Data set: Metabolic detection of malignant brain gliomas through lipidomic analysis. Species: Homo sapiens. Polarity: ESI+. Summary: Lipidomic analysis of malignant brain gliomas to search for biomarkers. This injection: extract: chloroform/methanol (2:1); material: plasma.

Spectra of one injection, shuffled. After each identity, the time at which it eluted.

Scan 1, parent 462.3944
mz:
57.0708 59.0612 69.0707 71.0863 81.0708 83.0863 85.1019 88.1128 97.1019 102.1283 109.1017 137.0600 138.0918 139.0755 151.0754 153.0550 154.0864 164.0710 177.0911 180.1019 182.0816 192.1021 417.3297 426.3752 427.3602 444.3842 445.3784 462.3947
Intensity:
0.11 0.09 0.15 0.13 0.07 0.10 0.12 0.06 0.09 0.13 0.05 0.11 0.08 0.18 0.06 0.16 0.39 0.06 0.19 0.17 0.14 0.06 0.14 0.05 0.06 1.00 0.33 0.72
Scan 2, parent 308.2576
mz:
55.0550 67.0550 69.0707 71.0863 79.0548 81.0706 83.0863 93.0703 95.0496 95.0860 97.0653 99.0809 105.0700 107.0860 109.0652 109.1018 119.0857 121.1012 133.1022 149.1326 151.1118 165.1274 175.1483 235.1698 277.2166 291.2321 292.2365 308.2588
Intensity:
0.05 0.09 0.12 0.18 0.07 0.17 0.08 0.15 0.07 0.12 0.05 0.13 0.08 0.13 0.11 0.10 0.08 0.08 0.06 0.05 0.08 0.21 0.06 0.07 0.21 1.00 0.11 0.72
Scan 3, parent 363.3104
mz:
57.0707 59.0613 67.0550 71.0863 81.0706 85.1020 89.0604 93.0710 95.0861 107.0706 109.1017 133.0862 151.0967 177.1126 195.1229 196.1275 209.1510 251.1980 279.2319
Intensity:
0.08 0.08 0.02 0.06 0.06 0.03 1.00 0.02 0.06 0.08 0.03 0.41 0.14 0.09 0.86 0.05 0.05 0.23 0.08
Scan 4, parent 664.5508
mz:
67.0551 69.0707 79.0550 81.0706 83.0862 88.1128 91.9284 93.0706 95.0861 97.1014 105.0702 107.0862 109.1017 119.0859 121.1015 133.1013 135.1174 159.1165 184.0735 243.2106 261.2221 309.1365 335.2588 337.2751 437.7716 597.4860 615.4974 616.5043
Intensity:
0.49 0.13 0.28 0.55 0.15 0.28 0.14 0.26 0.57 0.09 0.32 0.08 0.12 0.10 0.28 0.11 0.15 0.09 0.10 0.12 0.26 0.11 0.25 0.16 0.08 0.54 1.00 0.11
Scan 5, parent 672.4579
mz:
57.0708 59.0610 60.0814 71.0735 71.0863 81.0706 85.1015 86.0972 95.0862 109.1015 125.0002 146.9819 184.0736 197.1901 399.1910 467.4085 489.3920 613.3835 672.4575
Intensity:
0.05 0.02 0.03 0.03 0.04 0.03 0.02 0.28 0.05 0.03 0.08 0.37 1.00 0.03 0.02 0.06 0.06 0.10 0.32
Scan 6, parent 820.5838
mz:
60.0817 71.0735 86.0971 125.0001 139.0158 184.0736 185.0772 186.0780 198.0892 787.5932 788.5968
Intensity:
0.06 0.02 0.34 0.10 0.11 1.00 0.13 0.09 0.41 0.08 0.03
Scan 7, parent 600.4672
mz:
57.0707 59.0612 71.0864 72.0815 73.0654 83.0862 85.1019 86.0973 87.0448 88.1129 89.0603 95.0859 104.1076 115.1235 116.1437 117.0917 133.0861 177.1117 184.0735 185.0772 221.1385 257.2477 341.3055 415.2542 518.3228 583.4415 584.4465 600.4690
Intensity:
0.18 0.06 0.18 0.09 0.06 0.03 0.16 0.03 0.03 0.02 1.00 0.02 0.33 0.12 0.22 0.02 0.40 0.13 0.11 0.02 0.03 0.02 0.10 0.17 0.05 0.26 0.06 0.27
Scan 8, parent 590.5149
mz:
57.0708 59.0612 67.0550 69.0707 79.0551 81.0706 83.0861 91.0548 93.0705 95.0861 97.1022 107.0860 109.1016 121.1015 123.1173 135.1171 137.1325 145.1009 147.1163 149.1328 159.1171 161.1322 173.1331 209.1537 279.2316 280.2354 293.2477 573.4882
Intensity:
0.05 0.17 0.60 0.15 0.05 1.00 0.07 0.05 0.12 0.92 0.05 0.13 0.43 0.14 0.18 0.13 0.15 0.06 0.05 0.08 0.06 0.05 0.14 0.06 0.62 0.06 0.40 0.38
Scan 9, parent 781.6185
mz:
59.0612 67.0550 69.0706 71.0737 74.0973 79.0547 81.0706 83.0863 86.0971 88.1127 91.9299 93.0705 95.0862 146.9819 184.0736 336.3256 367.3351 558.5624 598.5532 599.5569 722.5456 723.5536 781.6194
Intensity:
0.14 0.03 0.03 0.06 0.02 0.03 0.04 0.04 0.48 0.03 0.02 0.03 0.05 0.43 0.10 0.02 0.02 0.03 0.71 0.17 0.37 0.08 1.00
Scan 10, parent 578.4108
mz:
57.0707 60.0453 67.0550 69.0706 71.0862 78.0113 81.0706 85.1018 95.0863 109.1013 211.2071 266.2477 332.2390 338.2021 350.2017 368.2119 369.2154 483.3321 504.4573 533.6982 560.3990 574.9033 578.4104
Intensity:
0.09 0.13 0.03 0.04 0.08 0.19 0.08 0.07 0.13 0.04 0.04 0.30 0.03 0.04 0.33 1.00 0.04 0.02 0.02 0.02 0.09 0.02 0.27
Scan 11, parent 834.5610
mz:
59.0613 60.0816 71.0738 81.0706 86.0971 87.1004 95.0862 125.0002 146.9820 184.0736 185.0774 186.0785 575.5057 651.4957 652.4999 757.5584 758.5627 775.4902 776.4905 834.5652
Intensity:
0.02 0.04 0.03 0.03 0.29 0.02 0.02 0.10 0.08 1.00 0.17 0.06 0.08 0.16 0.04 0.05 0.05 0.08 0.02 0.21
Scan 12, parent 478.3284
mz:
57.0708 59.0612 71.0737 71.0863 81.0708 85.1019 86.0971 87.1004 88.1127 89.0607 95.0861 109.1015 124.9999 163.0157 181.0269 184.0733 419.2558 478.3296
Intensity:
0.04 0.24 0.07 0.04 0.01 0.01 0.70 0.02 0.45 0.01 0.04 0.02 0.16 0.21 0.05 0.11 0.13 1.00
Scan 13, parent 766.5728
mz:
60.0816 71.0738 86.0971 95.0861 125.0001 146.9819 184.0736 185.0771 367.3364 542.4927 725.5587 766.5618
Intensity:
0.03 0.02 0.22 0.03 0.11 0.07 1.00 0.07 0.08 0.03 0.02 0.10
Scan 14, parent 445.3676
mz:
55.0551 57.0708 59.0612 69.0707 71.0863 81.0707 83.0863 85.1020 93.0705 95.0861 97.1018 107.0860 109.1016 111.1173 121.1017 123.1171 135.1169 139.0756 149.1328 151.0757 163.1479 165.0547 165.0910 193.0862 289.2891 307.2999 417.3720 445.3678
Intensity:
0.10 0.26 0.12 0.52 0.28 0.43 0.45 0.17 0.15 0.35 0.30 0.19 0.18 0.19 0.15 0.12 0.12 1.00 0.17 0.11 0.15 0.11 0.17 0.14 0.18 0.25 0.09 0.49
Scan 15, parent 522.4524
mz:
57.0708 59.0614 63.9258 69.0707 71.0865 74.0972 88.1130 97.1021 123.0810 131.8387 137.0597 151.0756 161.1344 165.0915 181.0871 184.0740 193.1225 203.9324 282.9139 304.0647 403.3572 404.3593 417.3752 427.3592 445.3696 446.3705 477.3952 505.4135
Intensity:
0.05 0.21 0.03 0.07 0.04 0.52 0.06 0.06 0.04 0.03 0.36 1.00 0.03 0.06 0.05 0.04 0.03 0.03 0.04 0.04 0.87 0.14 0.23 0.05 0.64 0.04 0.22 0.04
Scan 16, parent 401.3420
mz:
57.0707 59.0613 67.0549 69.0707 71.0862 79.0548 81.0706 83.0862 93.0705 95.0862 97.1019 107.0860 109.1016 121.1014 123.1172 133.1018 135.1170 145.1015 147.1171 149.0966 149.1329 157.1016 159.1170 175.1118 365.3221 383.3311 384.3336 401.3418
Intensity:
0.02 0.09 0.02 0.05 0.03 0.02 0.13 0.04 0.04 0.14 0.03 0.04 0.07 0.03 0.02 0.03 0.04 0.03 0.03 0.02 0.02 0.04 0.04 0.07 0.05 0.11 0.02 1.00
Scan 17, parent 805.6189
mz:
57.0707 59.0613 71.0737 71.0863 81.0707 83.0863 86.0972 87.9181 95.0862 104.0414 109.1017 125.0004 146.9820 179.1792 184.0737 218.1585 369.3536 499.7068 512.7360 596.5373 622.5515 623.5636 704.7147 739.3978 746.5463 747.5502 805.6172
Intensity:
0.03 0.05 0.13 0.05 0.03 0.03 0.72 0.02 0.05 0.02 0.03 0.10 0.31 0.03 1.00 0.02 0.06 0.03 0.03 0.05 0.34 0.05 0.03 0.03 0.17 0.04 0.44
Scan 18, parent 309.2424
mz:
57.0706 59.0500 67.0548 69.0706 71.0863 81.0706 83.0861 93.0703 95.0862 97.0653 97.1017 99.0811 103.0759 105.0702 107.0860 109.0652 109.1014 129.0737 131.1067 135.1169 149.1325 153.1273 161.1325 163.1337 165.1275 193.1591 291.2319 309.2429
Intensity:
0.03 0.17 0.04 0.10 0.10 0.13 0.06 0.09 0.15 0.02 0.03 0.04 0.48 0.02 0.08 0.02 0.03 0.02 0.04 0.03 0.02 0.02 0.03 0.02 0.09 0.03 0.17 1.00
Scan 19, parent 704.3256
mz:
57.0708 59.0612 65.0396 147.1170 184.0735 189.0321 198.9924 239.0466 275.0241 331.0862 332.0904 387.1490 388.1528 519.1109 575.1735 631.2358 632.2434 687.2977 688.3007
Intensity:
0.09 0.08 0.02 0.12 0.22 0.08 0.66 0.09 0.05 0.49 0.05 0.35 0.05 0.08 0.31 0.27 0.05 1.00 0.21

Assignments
1 (462.3944): The ion is C29H52NO3+. Eluted at 4.88 min.
Assigned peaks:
57.0708 C4H9+
69.0707 C5H9+
71.0863 C5H11+
81.0708 C6H9+
83.0863 C6H11+
85.1019 C6H13+
88.1128 C5H14N+
97.1019 C7H13+
102.1283 C6H16N+
109.1017 C8H13+
137.0600 C8H9O2+
138.0918 C8H12NO+
139.0755 C8H11O2+
151.0754 C9H11O2+
153.0550 C8H9O3+
154.0864 C8H12NO2+
164.0710 C9H10NO2+
177.0911 C11H13O2+
180.1019 C10H14NO2+
182.0816 C9H12NO3+
192.1021 C11H14NO2+
426.3752 C29H48NO+ (2 H2O lost)
427.3602 C29H47O2+ (H2O + NH3 lost)
444.3842 C29H50NO2+ (H2O lost)
462.3947 precursor
2 (308.2576): The ion is C19H34NO2+. Eluted at 1.70 min.
Assigned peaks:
55.0550 C4H7+
67.0550 C5H7+
69.0707 C5H9+
71.0863 C5H11+
79.0548 C6H7+
81.0706 C6H9+
83.0863 C6H11+
93.0703 C7H9+
95.0496 C6H7O+
95.0860 C7H11+
97.0653 C6H9O+
99.0809 C6H11O+
105.0700 C8H9+
107.0860 C8H11+
109.0652 C7H9O+
109.1018 C8H13+
119.0857 C9H11+
121.1012 C9H13+
133.1022 C10H13+
149.1326 C11H17+
151.1118 C10H15O+
165.1274 C11H17O+
175.1483 C13H19+
235.1698 C15H23O2+ (C4H11N lost)
277.2166 C18H29O2+ (CH5N lost)
291.2321 C19H31O2+ (NH3 lost)
308.2588 precursor
3 (363.3104): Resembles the [M+H]+ spectrum of Triethylene Glycol Monododecyl Ether (CCCCCCCCCCCCOCCOCCOCCO, m/z 319.2843); the precursor differs by +C2H4O. So [M+H]+ of C20H42O5. The formula is firmer than the structure. Eluted at 1.64 min.
Assigned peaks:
57.0707 C4H9+
71.0863 C5H11+
85.1020 C6H13+
107.0706 C4H11O3+
151.0967 C6H15O4+
195.1229 C8H19O5+
4 (664.5508): The ion is C40H74NO6+. Eluted at 7.48 min.
Assigned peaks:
67.0551 C5H7+
69.0707 C5H9+
79.0550 C6H7+
81.0706 C6H9+
83.0862 C6H11+
93.0706 C7H9+
95.0861 C7H11+
97.1014 C7H13+
105.0702 C8H9+
107.0862 C8H11+
109.1017 C8H13+
119.0859 C9H11+
121.1015 C9H13+
133.1013 C10H13+
135.1174 C10H15+
159.1165 C12H15+
243.2106 C18H27+
261.2221 C18H29O+
309.1365 C16H21O6+
335.2588 C21H35O3+
337.2751 C21H37O3+
615.4974 C39H67O5+ (CH7NO lost)
5 (672.4579): The ion is C34H68NNaO8P+. Class: Glycerophospholipids. Eluted at 4.48 min.
Assigned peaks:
57.0708 C4H9+
71.0863 C5H11+
86.0972 C5H12N+
95.0862 C7H11+
146.9819 C2H5NaO4P+
489.3920 C29H54NaO4+
613.3835 C31H59NaO8P+ (C3H9N lost)
672.4575 precursor
6 (820.5838): The ion is C45H84NNaO8P+. Class: Glycerophospholipids. This ion alone may not settle the call. Eluted at 6.97 min.
Assigned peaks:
60.0817 C3H10N+
86.0971 C5H12N+
7 (600.4672): The ion is C30H66NO10+. Class: Organooxygen compounds. Eluted at 1.57 min.
Assigned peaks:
57.0707 C4H9+
71.0864 C5H11+
73.0654 C4H9O+
85.1019 C6H13+
89.0603 C4H9O2+
133.0861 C6H13O3+
415.2542 C18H39O10+
583.4415 C30H63O10+ (NH3 lost)
600.4690 precursor
8 (590.5149): C37H68NO4+; most likely C37H64O4 as [M+NH4]+. No structure assigned. Eluted at 7.78 min.
Assigned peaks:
57.0708 C4H9+
67.0550 C5H7+
69.0707 C5H9+
79.0551 C6H7+
81.0706 C6H9+
83.0861 C6H11+
91.0548 C7H7+
93.0705 C7H9+
95.0861 C7H11+
97.1022 C7H13+
107.0860 C8H11+
109.1016 C8H13+
121.1015 C9H13+
123.1173 C9H15+
135.1171 C10H15+
137.1325 C10H17+
145.1009 C11H13+
149.1328 C11H17+
159.1171 C12H15+
161.1322 C12H17+
173.1331 C13H17+
209.1537 C13H21O2+
279.2316 C18H31O2+
293.2477 C19H33O2+
573.4882 C37H65O4+ (NH3 lost)
9 (781.6185): Lipid SM 38:1;O2 (C43H87N2O6P, [M+Na]+); chains and positions are not fixed. Eluted at 10.31 min.
Assigned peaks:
59.0612 C2H7N2+
67.0550 C5H7+
69.0706 C5H9+
81.0706 C6H9+
83.0863 C6H11+
86.0971 C5H12N+
88.1127 C5H14N+
93.0705 C7H9+
95.0862 C7H11+
146.9819 C2H5NaO4P+
722.5456 C40H78NNaO6P+ (C3H9N lost)
781.6194 precursor
10 (578.4108): Formula C30H61NO5P2 ([M+H]+), rings plus double bonds: 2. No structure assigned. Eluted at 9.12 min.
Assigned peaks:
57.0707 C4H9+
60.0453 C2H6NO+
71.0862 C5H11+
81.0706 C6H9+
85.1018 C6H13+
95.0863 C7H11+
109.1013 C8H13+
266.2477 C17H32NO+
350.2017 C16H34NO3P2+
368.2119 C16H36NO4P2+
560.3990 C30H60NO4P2+ (H2O lost)
578.4104 precursor
11 (834.5610): The ion is C45H82NNaO9P+. Class: Glycerophospholipids. This ion alone may not settle the call. Eluted at 6.13 min.
Assigned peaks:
60.0816 C3H10N+
86.0971 C5H12N+
146.9820 C2H5NaO4P+
775.4902 C42H73NaO9P+ (C3H9N lost)
834.5652 precursor
12 (478.3284): Lipid LPC 16:0 (C24H50NO7P, [M+H-H2O]+); chains and positions are not fixed. Eluted at 1.79 min.
Assigned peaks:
57.0708 C4H9+
71.0863 C5H11+
86.0971 C5H12N+
88.1127 C5H14N+
95.0861 C7H11+
124.9999 C2H6O4P+
163.0157 C5H8O4P+
181.0269 C5H10O5P+
419.2558 C21H40O6P+ (C3H9N lost)
478.3296 precursor
13 (766.5728): The ion is C44H81NO7P+. Class: Glycerophospholipids. Eluted at 6.91 min.
Assigned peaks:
86.0971 C5H12N+
125.0001 C2H6O4P+
367.3364 C27H43+
14 (445.3676): The ion is C29H49O3+. Eluted at 4.79 min.
Assigned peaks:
55.0551 C4H7+
57.0708 C4H9+
69.0707 C5H9+
71.0863 C5H11+
81.0707 C6H9+
83.0863 C6H11+
85.1020 C6H13+
93.0705 C7H9+
95.0861 C7H11+
97.1018 C7H13+
107.0860 C8H11+
109.1016 C8H13+
111.1173 C8H15+
121.1017 C9H13+
123.1171 C9H15+
135.1169 C10H15+
139.0756 C8H11O2+
149.1328 C11H17+
151.0757 C9H11O2+
163.1479 C12H19+
165.0547 C9H9O3+
165.0910 C10H13O2+
193.0862 C11H13O3+
289.2891 C21H37+
307.2999 C21H39O+
417.3720 C28H49O2+ (CO lost)
445.3678 precursor
15 (522.4524): The ion is C32H60NO4+. Eluted at 6.02 min.
Assigned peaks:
57.0708 C4H9+
69.0707 C5H9+
97.1021 C7H13+
123.0810 C8H11O+
137.0597 C8H9O2+
151.0756 C9H11O2+
165.0915 C10H13O2+
181.0871 C10H13O3+
403.3572 C27H47O2+
417.3752 C28H49O2+
427.3592 C29H47O2+ (C3H13NO2 lost)
445.3696 C29H49O3+ (C3H11NO lost)
477.3952 C30H53O4+ (C2H7N lost)
16 (401.3420): The ion is C27H45O2+. Class: Steroids and steroid derivatives. Eluted at 3.62 min.
Assigned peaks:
57.0707 C4H9+
67.0549 C5H7+
69.0707 C5H9+
71.0862 C5H11+
79.0548 C6H7+
81.0706 C6H9+
83.0862 C6H11+
93.0705 C7H9+
95.0862 C7H11+
97.1019 C7H13+
107.0860 C8H11+
109.1016 C8H13+
121.1014 C9H13+
123.1172 C9H15+
133.1018 C10H13+
135.1170 C10H15+
145.1015 C11H13+
147.1171 C11H15+
149.0966 C10H13O+
149.1329 C11H17+
157.1016 C12H13+
159.1170 C12H15+
175.1118 C12H15O+
365.3221 C27H41+ (2 H2O lost)
383.3311 C27H43O+ (H2O lost)
401.3418 precursor
17 (805.6189): The ion is C45H87N2NaO6P+. Class: Sphingolipids. Eluted at 8.86 min.
Assigned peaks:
59.0613 C2H7N2+
71.0863 C5H11+
86.0972 C5H12N+
95.0862 C7H11+
146.9820 C2H5NaO4P+
369.3536 C27H45+
596.5373 C38H71NNaO2+
746.5463 C42H78NNaO6P+ (C3H9N lost)
805.6172 precursor
18 (309.2424): The ion is C19H33O3+. Eluted at 2.37 min.
Assigned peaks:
57.0706 C4H9+
59.0500 C3H7O+
67.0548 C5H7+
69.0706 C5H9+
71.0863 C5H11+
81.0706 C6H9+
83.0861 C6H11+
93.0703 C7H9+
95.0862 C7H11+
97.0653 C6H9O+
97.1017 C7H13+
99.0811 C6H11O+
103.0759 C5H11O2+
105.0702 C8H9+
107.0860 C8H11+
109.0652 C7H9O+
109.1014 C8H13+
131.1067 C7H15O2+
135.1169 C10H15+
149.1325 C11H17+
153.1273 C10H17O+
161.1325 C12H17+
163.1337 C8H19O3+
165.1275 C11H17O+
193.1591 C13H21O+
291.2319 C19H31O2+ (H2O lost)
309.2429 precursor
19 (704.3256): Level 4: C38H44F2N5O6+. Eluted at 2.82 min.
Assigned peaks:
57.0708 C4H9+
59.0612 C2H7N2+
147.1170 C11H15+
519.1109 C26H17F2N4O6+
575.1735 C30H25F2N4O6+
631.2358 C34H33F2N4O6+ (C4H11N lost)
687.2977 C38H41F2N4O6+ (NH3 lost)
